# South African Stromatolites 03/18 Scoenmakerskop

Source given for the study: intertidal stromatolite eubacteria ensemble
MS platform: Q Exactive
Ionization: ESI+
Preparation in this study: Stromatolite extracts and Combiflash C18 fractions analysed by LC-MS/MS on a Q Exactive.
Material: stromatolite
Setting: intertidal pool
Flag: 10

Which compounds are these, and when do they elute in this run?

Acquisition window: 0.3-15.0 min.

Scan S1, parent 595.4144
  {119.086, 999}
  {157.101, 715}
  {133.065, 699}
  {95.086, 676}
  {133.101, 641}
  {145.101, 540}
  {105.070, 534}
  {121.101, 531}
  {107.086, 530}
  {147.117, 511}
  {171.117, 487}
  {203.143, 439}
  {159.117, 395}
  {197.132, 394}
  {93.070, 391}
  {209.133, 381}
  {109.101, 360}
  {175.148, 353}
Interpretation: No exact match. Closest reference: Astaxanthin, CC(C=CC=C(C)C=CC1C(C)C(=O)C(=O)CC1(C)C)=CC=CC=C(C)C=CC=C(C)C=CC1C(C)C(=O)C(=O)CC1(C)C ([M+H]+ 597.3938), shifted by -1.9793 (+CH2 -O). Formula C41H54O3, [M+H]+. Treat the relationship as a lead only. Elutes at 12.11 min.
Annotated peaks: 209.133 C16H17+; 197.132 C15H17+; 171.117 C13H15+; 159.117 C12H15+; 157.101 C12H13+; 147.117 C11H15+; 145.101 C11H13+; 133.101 C10H13+; 133.065 C9H9O+; 121.101 C9H13+; 119.086 C9H11+; 109.101 C8H13+; 107.086 C8H11+; 105.070 C8H9+; 95.086 C7H11+; 93.070 C7H9+

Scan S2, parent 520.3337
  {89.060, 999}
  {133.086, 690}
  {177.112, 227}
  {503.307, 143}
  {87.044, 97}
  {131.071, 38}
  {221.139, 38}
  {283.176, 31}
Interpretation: Putatively undecaethylene glycol (C22H46O12, [M+NH4]+): OCCOCCOCCOCCOCCOCCOCCOCCOCCOCCOCCO. (Organic oxygen compounds / Organooxygen compounds). Elutes at 3.88 min.
Annotated peaks: 503.307 C22H47O12+ (NH3 lost); 221.139 C10H21O5+ (piece *CCOCCOCCOCCOCCO); 177.112 C8H17O4+ (piece *CCOCCOCCOCCO); 133.086 C6H13O3+ (piece *CCOCCOCCO); 131.071 C6H11O3+; 89.060 C4H9O2+ (piece *CCOCCO); 87.044 C4H7O2+

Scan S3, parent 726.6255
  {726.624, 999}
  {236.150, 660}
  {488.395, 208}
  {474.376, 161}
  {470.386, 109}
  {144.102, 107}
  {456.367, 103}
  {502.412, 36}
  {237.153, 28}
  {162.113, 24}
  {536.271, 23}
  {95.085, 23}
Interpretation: DGTS or DGTA betaine lipid; DGTS 33:0; C43H83NO7; [M+H]+. Elutes at 11.30 min.
Annotated peaks: 726.624 C43H84NO7+ precursor; 502.412 C28H56NO6+; 488.395 C27H54NO6+; 470.386 C27H52NO5+; 456.367 C26H50NO5+; 236.150 C10H22NO5+; 144.102 C7H14NO2+

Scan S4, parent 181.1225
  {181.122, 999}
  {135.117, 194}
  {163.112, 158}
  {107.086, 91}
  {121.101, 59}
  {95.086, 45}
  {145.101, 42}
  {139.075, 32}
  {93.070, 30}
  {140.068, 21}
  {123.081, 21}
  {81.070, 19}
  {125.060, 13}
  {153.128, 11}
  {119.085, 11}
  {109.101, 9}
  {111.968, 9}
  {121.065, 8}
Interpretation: [M+H]+, C11H16O2, CC1(C)CCCC2(C)OC(=O)C=C12, Dihydroactinidiolide [level 2]. Elutes at 6.28 min.
Annotated peaks: 181.122 C11H17O2+ precursor; 163.112 C11H15O+ (H2O lost); 153.128 C10H17O+ (CO lost); 145.101 C11H13+ (2 H2O lost); 139.075 C8H11O2+ (C3H6 lost); 135.117 C10H15+ (CH2O2 lost); 125.060 C7H9O2+ (C4H8 lost); 123.081 C8H11O+ (C3H6O lost); 121.101 C9H13+ (C2H4O2 lost); 119.085 C9H11+ (C2H6O2 lost); 109.101 C8H13+ (C3H4O2 lost); 107.086 C8H11+ (C3H6O2 lost); 95.086 C7H11+ (C4H6O2 lost); 93.070 C7H9+ (C4H8O2 lost); 81.070 C6H9+

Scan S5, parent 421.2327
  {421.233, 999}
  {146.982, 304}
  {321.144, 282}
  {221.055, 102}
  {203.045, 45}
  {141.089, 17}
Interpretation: Ion C18H39NaO7P+, likely [M+Na]+ of C18H39O7P; structure open. Likely class: Organic phosphoric acids and derivatives. Confidence 1.00. Elutes at 9.43 min.
Annotated peaks: 421.233 C18H39NaO7P+ precursor; 321.144 C12H27NaO6P+; 221.055 C6H15NaO5P+; 203.045 C6H13NaO4P+; 146.982 C2H5NaO4P+; 141.089 C6H14NaO2+

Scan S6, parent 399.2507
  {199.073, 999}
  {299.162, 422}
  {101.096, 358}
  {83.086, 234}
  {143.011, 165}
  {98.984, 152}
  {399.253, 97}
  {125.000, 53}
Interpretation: Tri(butoxyethyl)phosphate, C18H39O7P, [M+H]+, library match (level 2). SMILES CCCCOCCOP(=O)(OCCOCCCC)OCCOCCCC. Class: Organic acids and derivatives > Organic phosphoric acids and derivatives. Elutes at 9.42 min.
Annotated peaks: 399.253 C18H40O7P+ precursor; 299.162 C12H28O6P+ (piece *OP(=O)(OCCOCCCC)OCCOCCCC); 199.073 C6H16O5P+; 143.011 C2H8O5P+; 125.000 C2H6O4P+; 101.096 C6H13O+ (piece *CCOCCCC); 98.984 H4O4P+; 83.086 C6H11+

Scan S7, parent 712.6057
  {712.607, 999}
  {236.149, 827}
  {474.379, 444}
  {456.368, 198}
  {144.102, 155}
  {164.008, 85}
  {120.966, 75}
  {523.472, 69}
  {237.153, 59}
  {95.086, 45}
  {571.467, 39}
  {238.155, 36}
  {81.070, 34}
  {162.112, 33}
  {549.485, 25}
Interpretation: Lipid: DGTS 32:0 (C42H81NO7, [M+H]+). Elutes at 10.39 min.
Annotated peaks: 712.607 C42H82NO7+ precursor; 523.472 C33H63O4+; 474.379 C26H52NO6+; 456.368 C26H50NO5+; 236.149 C10H22NO5+; 162.112 C7H16NO3+; 144.102 C7H14NO2+; 95.086 C7H11+; 81.070 C6H9+

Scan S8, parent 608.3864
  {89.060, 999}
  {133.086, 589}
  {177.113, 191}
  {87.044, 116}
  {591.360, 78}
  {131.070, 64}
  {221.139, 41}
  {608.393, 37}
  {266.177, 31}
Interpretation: C26H54O14, [M+NH4]+: HO-PEG13-OH or an isomer (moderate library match). OCCOCCOCCOCCOCCOCCOCCOCCOCCOCCOCCOCCOCCO. Elutes at 4.17 min.
Annotated peaks: 608.393 C26H58NO14+ precursor; 221.139 C10H21O5+; 177.113 C8H17O4+; 133.086 C6H13O3+; 89.060 C4H9O2+; 87.044 C4H7O2+

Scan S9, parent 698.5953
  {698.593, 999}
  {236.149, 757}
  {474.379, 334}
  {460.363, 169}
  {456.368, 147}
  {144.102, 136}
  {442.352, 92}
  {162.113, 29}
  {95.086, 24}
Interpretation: [M+H]+ of DGTS 31:0, C41H79NO7 (rule-based lipid annotation). Elutes at 10.54 min.
Annotated peaks: 698.593 C41H80NO7+ precursor; 474.379 C26H52NO6+; 460.363 C25H50NO6+; 456.368 C26H50NO5+; 442.352 C25H48NO5+; 236.149 C10H22NO5+; 144.102 C7H14NO2+

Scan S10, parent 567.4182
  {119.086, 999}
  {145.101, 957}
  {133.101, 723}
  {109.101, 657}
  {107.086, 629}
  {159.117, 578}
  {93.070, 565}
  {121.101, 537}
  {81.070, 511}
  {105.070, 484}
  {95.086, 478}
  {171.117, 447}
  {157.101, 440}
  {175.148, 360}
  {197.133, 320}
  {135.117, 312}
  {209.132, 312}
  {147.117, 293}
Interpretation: The ion is C40H55O2+. Likely class: Prenol lipids. Confidence 1.00. Elutes at 10.65 min.
Annotated peaks: 209.132 C16H17+; 197.133 C15H17+; 175.148 C13H19+; 171.117 C13H15+; 159.117 C12H15+; 157.101 C12H13+; 147.117 C11H15+; 145.101 C11H13+; 135.117 C10H15+; 133.101 C10H13+; 121.101 C9H13+; 119.086 C9H11+; 109.101 C8H13+; 107.086 C8H11+; 105.070 C8H9+; 95.086 C7H11+; 93.070 C7H9+; 81.070 C6H9+

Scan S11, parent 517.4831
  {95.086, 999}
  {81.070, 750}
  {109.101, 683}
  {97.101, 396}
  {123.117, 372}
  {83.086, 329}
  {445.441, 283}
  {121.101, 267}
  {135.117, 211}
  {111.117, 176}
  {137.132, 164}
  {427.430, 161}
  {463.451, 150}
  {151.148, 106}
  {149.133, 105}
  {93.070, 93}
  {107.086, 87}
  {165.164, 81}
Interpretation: Ion C31H65O5+, likely [M+H]+ of C31H64O5; structure open. Likely class: Fatty Acyls. Confidence 0.97. Elutes at 9.84 min.
Annotated peaks: 463.451 C31H59O2+ (3 H2O lost); 445.441 C31H57O+ (H8O4 lost); 427.430 C31H55+ (H10O5 lost); 165.164 C12H21+; 151.148 C11H19+; 149.133 C11H17+; 137.132 C10H17+; 135.117 C10H15+; 123.117 C9H15+; 121.101 C9H13+; 111.117 C8H15+; 109.101 C8H13+; 107.086 C8H11+; 97.101 C7H13+; 95.086 C7H11+; 93.070 C7H9+; 83.086 C6H11+; 81.070 C6H9+

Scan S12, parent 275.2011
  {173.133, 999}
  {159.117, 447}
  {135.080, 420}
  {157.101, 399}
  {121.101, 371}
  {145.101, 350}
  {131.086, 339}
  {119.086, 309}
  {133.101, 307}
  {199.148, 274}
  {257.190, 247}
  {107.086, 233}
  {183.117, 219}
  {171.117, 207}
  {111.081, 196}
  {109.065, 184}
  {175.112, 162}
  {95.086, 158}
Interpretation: The ion is C18H27O2+. Likely class: Prenol lipids. Confidence 1.00. Elutes at 7.78 min.
Annotated peaks: 257.190 C18H25O+ (H2O lost); 199.148 C15H19+ (C3H8O2 lost); 175.112 C12H15O+; 173.133 C13H17+; 171.117 C13H15+; 159.117 C12H15+; 157.101 C12H13+; 145.101 C11H13+; 135.080 C9H11O+; 133.101 C10H13+; 131.086 C10H11+; 121.101 C9H13+; 119.086 C9H11+; 111.081 C7H11O+; 109.065 C7H9O+; 107.086 C8H11+; 95.086 C7H11+

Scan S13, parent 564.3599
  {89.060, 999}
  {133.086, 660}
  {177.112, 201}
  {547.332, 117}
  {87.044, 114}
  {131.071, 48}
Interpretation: [M+NH4]+ of dodecaethylene glycol (C24H50O13); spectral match. C(COCCOCCOCCOCCOCCOCCOCCOCCO)OCCOCCOCCO. Compound class: Organic oxygen compounds > Organooxygen compounds. Elutes at 4.03 min.
Annotated peaks: 547.332 C24H51O13+ (NH3 lost); 177.112 C8H17O4+ (piece *CCOCCOCCOCCO); 133.086 C6H13O3+ (piece *CCOCCOCCO); 131.071 C6H11O3+; 89.060 C4H9O2+ (piece *CCOCCO); 87.044 C4H7O2+

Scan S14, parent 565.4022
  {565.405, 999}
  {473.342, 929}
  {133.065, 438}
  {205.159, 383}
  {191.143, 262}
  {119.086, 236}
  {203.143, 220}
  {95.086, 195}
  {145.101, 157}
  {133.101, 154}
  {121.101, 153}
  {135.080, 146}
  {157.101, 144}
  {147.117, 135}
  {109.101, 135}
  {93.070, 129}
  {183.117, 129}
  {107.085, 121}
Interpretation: [M+H]+ of C40H52O2: Canthaxanthin (Euglenanone), CC(C=CC=C(C)C=CC1=C(C)C(=O)CCC1(C)C)=CC=CC=C(C)C=CC=C(C)C=CC1=C(C)C(=O)CCC1(C)C, or an isomer much like it. Likely class: Prenol lipids. Confidence 0.94. Elutes at 10.45 min.
Structure candidates for C40H52O2 [M+H]+, most likely first: Canthaxanthin (Euglenanone), CC(C=CC=C(C)C=CC1=C(C)C(=O)CCC1(C)C)=CC=CC=C(C)C=CC=C(C)C=CC1=C(C)C(=O)CCC1(C)C (16%); CC(C=CC=C(C)C=CC1=CC(=O)C(C)CC1(C)C)=CC=CC=C(C)C=CC=C(C)C=CC1=C(C)C(=O)CCC1(C)C (6%); CC(C=CC=C(C)C=CC1=C(C)CC(=O)CC1(C)C)=CC=CC=C(C)C=CC=C(C)C=CC1=C(C)CC(=O)CC1(C)C (5%); CC(=O)C1=C(C=CC(C)=CC=CC(C)=CC=CC=C(C)C=CC=C(C)C=CC2=C(C(C)=O)CCC2(C)C)C(C)(C)CC1 (4%); other (69%)
Annotated peaks: 565.405 C40H53O2+ precursor; 473.342 C33H45O2+ (C7H8 lost); 205.159 C14H21O+; 203.143 C14H19O+; 191.143 C13H19O+; 183.117 C14H15+; 157.101 C12H13+; 147.117 C11H15+; 145.101 C11H13+; 135.080 C9H11O+; 133.101 C10H13+; 133.065 C9H9O+; 121.101 C9H13+; 119.086 C9H11+; 109.101 C8H13+; 107.085 C8H11+; 95.086 C7H11+; 93.070 C7H9+

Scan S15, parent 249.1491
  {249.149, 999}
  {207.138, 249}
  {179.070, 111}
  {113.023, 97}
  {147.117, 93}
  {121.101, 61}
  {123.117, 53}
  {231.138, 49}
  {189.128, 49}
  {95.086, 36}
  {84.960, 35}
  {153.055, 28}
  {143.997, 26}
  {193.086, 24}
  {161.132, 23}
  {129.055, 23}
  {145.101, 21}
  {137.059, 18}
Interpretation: The ion is C15H21O3+. Confidence 1.00. Elutes at 7.15 min.
Annotated peaks: 249.149 C15H21O3+ precursor; 231.138 C15H19O2+ (H2O lost); 207.138 C13H19O2+ (C2H2O lost); 193.086 C11H13O3+ (C4H8 lost); 189.128 C13H17O+ (C2H4O2 lost); 179.070 C10H11O3+ (C5H10 lost); 161.132 C12H17+ (C3H4O3 lost); 153.055 C8H9O3+ (C7H12 lost); 147.117 C11H15+; 145.101 C11H13+; 137.059 C8H9O2+; 129.055 C6H9O3+; 123.117 C9H15+; 121.101 C9H13+; 113.023 C5H5O3+; 95.086 C7H11+

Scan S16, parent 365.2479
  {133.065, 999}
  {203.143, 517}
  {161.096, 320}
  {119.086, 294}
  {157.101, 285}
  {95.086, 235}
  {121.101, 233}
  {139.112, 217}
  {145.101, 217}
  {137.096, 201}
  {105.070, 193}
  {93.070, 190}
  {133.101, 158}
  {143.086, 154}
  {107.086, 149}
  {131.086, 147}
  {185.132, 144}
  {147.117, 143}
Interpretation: Ion C25H33O2+, likely [M+H]+ of C25H32O2; structure open. Likely class: Prenol lipids. Confidence 0.99. Elutes at 10.07 min.
Structure candidates for C25H32O2 [M+H]+, most likely first: CC(C=O)=CC=CC=C(C)C=CC=C(C)C=CC1=C(C)C(=O)CCC1(C)C (in silico) (9%); CC(C=CC1=C(O)CCCC1(C)C)=CC=CC(C)=Cc1ccc(O)c(C)c1 (4%); other (87%)
Annotated peaks: 203.143 C14H19O+; 185.132 C14H17+; 161.096 C11H13O+; 157.101 C12H13+; 147.117 C11H15+; 145.101 C11H13+; 143.086 C11H11+; 139.112 C9H15O+; 137.096 C9H13O+; 133.101 C10H13+; 133.065 C9H9O+; 131.086 C10H11+; 121.101 C9H13+; 119.086 C9H11+; 107.086 C8H11+; 105.070 C8H9+; 95.086 C7H11+; 93.070 C7H9+

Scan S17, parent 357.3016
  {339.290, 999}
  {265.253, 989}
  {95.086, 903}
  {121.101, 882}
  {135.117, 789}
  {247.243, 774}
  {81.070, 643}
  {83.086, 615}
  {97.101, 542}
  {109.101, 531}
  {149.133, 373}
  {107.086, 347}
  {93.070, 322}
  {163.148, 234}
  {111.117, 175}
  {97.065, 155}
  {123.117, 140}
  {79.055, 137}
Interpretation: MG 18:1, C21H40O4, [M+H]+ (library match). The chain is known only by its carbons and double bonds. Class: monoacylglycerol. Elutes at 9.57 min.
Annotated peaks: 339.290 C21H39O3+ (H2O lost); 265.253 C18H33O+ (C3H8O3 lost); 247.243 C18H31+; 163.148 C12H19+; 149.133 C11H17+; 135.117 C10H15+; 123.117 C9H15+; 121.101 C9H13+; 111.117 C8H15+; 109.101 C8H13+; 107.086 C8H11+; 97.101 C7H13+; 97.065 C6H9O+; 95.086 C7H11+; 93.070 C7H9+; 83.086 C6H11+; 81.070 C6H9+

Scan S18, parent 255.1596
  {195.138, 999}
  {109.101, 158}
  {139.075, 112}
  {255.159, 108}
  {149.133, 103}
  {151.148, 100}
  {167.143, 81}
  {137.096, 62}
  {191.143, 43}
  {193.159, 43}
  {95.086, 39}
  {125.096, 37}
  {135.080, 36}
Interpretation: The ion is C14H23O4+. Confidence 0.99. Elutes at 6.92 min.
Annotated peaks: 255.159 C14H23O4+ precursor; 195.138 C12H19O2+ (C2H4O2 lost); 193.159 C13H21O+ (CH2O3 lost); 191.143 C13H19O+ (CH2O2 + H2O lost); 167.143 C11H19O+ (C3H4O3 lost); 151.148 C11H19+; 149.133 C11H17+; 139.075 C8H11O2+; 137.096 C9H13O+; 109.101 C8H13+

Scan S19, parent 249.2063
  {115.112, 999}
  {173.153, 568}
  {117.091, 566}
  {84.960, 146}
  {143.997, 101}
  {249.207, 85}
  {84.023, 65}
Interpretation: Ion C13H29O4+, likely [M+H]+ of C13H28O4; structure open. Likely class: Organooxygen compounds. Confidence 0.99. Elutes at 6.48 min.
Structure candidates for C13H28O4 [M+H]+, most likely first: Tri(propylene glycol) butyl ether, CCCCOCC(C)OCC(C)OCC(C)O (30%); 2-[2-(2-butoxypropoxy)propoxy]propan-1-ol, CCCCOC(C)COC(C)COC(C)CO (8%); 1-[1-(2-butoxypropoxy)propan-2-yloxy]propan-2-ol, CCCCOC(C)COCC(C)OCC(C)O (4%); other (58%)
Annotated peaks: 249.207 C13H29O4+ precursor; 173.153 C10H21O2+ (C3H8O2 lost); 117.091 C6H13O2+; 115.112 C7H15O+

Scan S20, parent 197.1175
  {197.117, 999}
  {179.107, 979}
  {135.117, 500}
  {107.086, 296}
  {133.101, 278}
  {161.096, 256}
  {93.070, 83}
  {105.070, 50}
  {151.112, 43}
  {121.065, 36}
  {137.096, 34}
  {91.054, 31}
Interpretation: Level 2: Loliolide | C11H16O3 | [M+H]+ | C12(C)CC(O)CC(C)(C)C1=CC(=O)O2. Elutes at 4.02 min.
Annotated peaks: 197.117 C11H17O3+ precursor; 179.107 C11H15O2+ (H2O lost); 161.096 C11H13O+ (2 H2O lost); 151.112 C10H15O+ (CH2O2 lost); 137.096 C9H13O+ (C2H4O2 lost); 135.117 C10H15+ (CH2O3 lost); 133.101 C10H13+ (CH2O2 + H2O lost); 121.065 C8H9O+ (C3H8O2 lost); 107.086 C8H11+ (C3H6O3 lost); 105.070 C8H9+ (C3H8O3 lost); 93.070 C7H9+; 91.054 C7H7+

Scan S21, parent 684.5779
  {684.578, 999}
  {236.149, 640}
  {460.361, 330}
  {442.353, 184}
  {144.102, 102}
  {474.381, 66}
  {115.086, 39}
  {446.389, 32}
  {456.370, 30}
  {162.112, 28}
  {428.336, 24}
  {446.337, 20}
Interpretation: Fragments are those of a DGTS or DGTA betaine lipid. Mass fits DGTS 30:0, C40H77NO7, as [M+H]+. Elutes at 12.64 min.
Annotated peaks: 684.578 C40H78NO7+ precursor; 474.381 C26H52NO6+; 456.370 C26H50NO5+; 442.353 C25H48NO5+; 236.149 C10H22NO5+; 162.112 C7H16NO3+; 144.102 C7H14NO2+

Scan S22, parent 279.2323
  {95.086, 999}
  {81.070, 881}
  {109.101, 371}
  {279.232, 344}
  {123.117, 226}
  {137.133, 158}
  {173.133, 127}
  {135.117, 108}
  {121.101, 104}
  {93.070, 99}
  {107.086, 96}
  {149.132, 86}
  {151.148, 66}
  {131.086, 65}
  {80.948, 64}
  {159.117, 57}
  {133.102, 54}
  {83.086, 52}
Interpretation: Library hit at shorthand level: FA 18:3 | C18H30O2 | [M+H]+. Belongs to fatty acid. Elutes at 9.30 min.
Annotated peaks: 279.232 C18H31O2+ precursor; 151.148 C11H19+; 149.132 C11H17+; 137.133 C10H17+; 135.117 C10H15+; 133.102 C10H13+; 131.086 C10H11+; 123.117 C9H15+; 121.101 C9H13+; 109.101 C8H13+; 107.086 C8H11+; 95.086 C7H11+; 93.070 C7H9+; 83.086 C6H11+; 81.070 C6H9+
